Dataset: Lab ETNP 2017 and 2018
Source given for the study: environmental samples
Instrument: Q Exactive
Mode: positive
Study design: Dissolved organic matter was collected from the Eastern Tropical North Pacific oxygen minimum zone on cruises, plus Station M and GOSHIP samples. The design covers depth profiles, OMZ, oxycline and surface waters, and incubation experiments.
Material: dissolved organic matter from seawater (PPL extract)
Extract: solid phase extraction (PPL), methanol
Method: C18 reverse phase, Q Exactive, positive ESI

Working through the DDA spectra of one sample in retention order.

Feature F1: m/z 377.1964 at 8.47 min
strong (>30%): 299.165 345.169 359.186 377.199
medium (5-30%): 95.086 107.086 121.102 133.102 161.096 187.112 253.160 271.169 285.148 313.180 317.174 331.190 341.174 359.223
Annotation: No annotation.

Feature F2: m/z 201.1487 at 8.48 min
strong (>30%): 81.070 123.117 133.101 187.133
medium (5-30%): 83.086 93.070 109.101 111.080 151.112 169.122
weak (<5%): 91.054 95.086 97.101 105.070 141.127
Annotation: Ion C11H21O3+, likely [M+H]+ of C11H20O3; structure open. Estimated probability 0.93.

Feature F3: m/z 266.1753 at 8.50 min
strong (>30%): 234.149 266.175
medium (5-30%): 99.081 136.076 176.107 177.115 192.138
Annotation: Peaks explained: 234.149 C14H20NO2+, 192.138 C12H18NO+, 136.076 C8H10NO+, 99.081 C6H11O+. The ion is C15H24NO3+. Estimated probability 1.00.

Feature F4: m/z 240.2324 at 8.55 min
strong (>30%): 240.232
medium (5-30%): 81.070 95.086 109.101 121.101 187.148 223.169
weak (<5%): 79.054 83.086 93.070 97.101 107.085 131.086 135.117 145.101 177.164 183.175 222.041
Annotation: The ion is C15H30NO+. Estimated probability 0.99.

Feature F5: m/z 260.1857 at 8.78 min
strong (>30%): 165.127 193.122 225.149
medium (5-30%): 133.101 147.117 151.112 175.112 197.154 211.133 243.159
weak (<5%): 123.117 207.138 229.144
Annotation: Main product ions: 225.149 C13H21O3+, 193.122 C12H17O2+, 165.127 C11H17O+. The ion is C13H26NO4+. Estimated probability 1.00.

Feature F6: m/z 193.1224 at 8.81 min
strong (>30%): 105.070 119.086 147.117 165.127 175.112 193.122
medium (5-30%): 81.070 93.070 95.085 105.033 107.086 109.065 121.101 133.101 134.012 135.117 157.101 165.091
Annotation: Peaks explained: 165.127 C11H17O+, 147.117 C11H15+. The ion is C12H17O2+. Estimated probability 1.00. Co-elutes with F5, which gives this ion as a fragment: possibly formed in the source.

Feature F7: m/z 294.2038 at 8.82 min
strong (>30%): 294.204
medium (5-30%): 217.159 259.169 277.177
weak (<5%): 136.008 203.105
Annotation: Ion C15H29NNaO3+, likely [M+Na]+ of C15H29NO3; structure open. Another ion of the same compound would help confirm this. Estimated probability 0.91.

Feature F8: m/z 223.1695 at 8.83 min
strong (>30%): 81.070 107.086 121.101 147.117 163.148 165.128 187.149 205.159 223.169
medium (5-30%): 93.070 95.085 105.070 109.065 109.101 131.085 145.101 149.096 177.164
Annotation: Peaks explained: 205.159 C14H21O+, 163.148 C12H19+. The ion is C14H23O2+. Estimated probability 1.00.

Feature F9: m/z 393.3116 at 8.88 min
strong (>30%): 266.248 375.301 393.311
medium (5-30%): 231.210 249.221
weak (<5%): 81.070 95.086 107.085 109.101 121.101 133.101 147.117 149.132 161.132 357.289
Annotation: Assigned ions: 375.301 C23H39N2O2+, 266.248 C17H32NO+, 249.221 C17H29O+, 231.210 C17H27+, 149.132 C11H17+, 95.086 C7H11+. The ion is C23H41N2O3+. Estimated probability 0.97.

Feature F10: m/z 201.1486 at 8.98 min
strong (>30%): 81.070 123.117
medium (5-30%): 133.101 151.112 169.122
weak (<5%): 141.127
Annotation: Peaks explained: 151.112 C10H15O+, 123.117 C9H15+, 81.070 C6H9+. Ion C11H21O3+, likely [M+H]+ of C11H20O3; structure open. Estimated probability 0.96.

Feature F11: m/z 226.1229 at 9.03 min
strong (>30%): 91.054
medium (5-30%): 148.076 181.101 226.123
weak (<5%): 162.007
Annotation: The ion is C15H16NO+. Estimated probability 1.00.

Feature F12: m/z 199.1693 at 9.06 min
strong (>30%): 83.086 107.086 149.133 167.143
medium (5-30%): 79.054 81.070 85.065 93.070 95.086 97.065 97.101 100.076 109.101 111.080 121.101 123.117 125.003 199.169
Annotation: The ion is C12H23O2+. Estimated probability 1.00.

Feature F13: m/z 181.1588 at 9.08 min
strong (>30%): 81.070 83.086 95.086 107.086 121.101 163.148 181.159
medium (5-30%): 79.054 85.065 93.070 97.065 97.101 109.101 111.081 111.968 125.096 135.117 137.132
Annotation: The ion is C12H21O+. Estimated probability 1.00.

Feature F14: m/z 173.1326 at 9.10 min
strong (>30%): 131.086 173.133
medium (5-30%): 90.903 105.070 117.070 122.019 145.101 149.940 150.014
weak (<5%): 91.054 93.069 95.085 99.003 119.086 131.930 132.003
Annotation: The ion is C13H17+. Estimated probability 0.95.
Chance of each structure for C13H18O [M+H-H2O]+: 0.04 1,4,4-trimethyl-2,3-dihydronaphthalen-1-ol, CC1(C)CCC(C)(O)c2ccccc21; 0.04 2-(5,6,7,8-tetrahydronaphthalen-2-yl)propan-2-ol, CC(C)(O)c1ccc2c(c1)CCCC2; 0.03 2-(5,6,7,8-tetrahydronaphthalen-1-yl)propan-2-ol, CC(C)(O)c1cccc2c1CCCC2; 0.89 other

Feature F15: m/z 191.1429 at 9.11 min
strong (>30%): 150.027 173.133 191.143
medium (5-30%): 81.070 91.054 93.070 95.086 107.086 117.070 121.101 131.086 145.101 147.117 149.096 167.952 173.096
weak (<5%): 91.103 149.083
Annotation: The ion is C13H19O+. Estimated probability 1.00.

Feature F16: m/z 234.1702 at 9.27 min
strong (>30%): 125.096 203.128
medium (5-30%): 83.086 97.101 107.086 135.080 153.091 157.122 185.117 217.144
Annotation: Main product ions: 203.128 C10H19O4+, 153.091 C9H13O2+, 135.080 C9H11O+, 125.096 C8H13O+, 107.086 C8H11+, 97.101 C7H13+. The ion is C11H24NO4+. Estimated probability 1.00.

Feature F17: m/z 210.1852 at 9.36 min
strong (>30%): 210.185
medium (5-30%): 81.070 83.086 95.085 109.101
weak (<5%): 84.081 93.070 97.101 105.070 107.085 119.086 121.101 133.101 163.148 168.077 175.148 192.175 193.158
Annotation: The ion is C13H24NO+. Estimated probability 1.00.

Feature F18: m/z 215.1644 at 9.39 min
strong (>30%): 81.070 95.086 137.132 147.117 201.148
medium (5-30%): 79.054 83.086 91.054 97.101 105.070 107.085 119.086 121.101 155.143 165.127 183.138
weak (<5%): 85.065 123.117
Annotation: The ion is C12H23O3+. Estimated probability 1.00.

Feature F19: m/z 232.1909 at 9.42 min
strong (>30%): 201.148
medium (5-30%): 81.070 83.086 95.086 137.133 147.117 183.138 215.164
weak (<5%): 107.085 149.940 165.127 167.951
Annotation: Assigned ions: 215.164 C12H23O3+, 201.148 C11H21O3+, 147.117 C11H15+, 137.133 C10H17+, 95.086 C7H11+, 81.070 C6H9+. The ion is C12H26NO3+. Estimated probability 1.00.

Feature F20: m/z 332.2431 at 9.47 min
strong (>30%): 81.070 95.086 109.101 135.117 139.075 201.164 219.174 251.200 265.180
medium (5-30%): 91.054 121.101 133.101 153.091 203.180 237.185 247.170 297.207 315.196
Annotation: Fragments: 251.200 C16H27O2+, 219.174 C15H23O+. Ion C17H34NO5+, likely [M+NH4]+ of C17H30O5; structure open. Estimated probability 0.98.

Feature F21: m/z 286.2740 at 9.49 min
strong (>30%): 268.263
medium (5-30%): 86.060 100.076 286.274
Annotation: Main product ions: 268.263 C17H34NO+, 100.076 C5H10NO+, 86.060 C4H8NO+. Ion C17H36NO2+, likely [M+H]+ of C17H35NO2; structure open. Estimated probability 0.89.

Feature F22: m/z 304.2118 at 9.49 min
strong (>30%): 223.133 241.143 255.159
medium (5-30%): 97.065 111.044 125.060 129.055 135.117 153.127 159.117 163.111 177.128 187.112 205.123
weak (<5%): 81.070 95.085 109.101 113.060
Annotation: Ion C15H30NO5+, likely [M+NH4]+ of C15H26O5; structure open. Estimated probability 0.98.

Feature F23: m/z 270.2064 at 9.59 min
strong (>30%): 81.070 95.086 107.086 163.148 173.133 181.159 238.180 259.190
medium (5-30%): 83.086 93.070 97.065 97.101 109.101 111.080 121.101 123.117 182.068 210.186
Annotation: Assigned ions: 238.180 C14H24NO2+, 181.159 C12H21O+, 163.148 C12H19+, 81.070 C6H9+. The ion is C15H28NO3+. Estimated probability 0.91.

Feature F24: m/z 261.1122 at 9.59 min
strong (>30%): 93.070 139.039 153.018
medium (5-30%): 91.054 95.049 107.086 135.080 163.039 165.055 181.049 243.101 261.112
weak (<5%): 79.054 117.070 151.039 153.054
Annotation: Fragment formulas: 153.018 C7H5O4+, 139.039 C7H7O3+, 93.070 C7H9+, 91.054 C7H7+. The ion is C15H17O4+. Estimated probability 1.00.

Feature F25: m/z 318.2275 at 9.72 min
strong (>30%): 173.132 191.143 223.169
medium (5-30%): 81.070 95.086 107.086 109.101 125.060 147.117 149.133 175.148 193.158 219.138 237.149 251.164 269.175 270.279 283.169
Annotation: Ion C16H32NO5+, likely [M+NH4]+ of C16H28O5; structure open. Estimated probability 0.98.

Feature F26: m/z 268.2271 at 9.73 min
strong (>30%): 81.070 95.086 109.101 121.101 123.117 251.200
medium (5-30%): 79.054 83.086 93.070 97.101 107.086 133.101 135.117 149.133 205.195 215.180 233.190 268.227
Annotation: The ion is C16H30NO2+. Estimated probability 0.97.

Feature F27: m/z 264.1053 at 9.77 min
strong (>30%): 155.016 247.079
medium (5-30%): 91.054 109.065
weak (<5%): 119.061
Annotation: Peaks explained: 247.079 C14H15O2S+, 155.016 C7H7O2S+, 109.065 C7H9O+, 91.054 C7H7+. The ion is C14H18NO2S+. Likely class: Benzene and substituted derivatives. Estimated probability 0.98.

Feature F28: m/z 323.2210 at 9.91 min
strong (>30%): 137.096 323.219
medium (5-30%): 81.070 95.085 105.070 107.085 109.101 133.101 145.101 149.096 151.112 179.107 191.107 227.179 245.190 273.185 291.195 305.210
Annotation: Unknown.

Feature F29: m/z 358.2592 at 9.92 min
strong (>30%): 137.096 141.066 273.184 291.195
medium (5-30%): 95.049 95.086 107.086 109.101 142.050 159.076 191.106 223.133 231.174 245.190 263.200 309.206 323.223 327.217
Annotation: Ion C19H36NO5+, likely [M+NH4]+ of C19H32O5; structure open. Estimated probability 0.95.
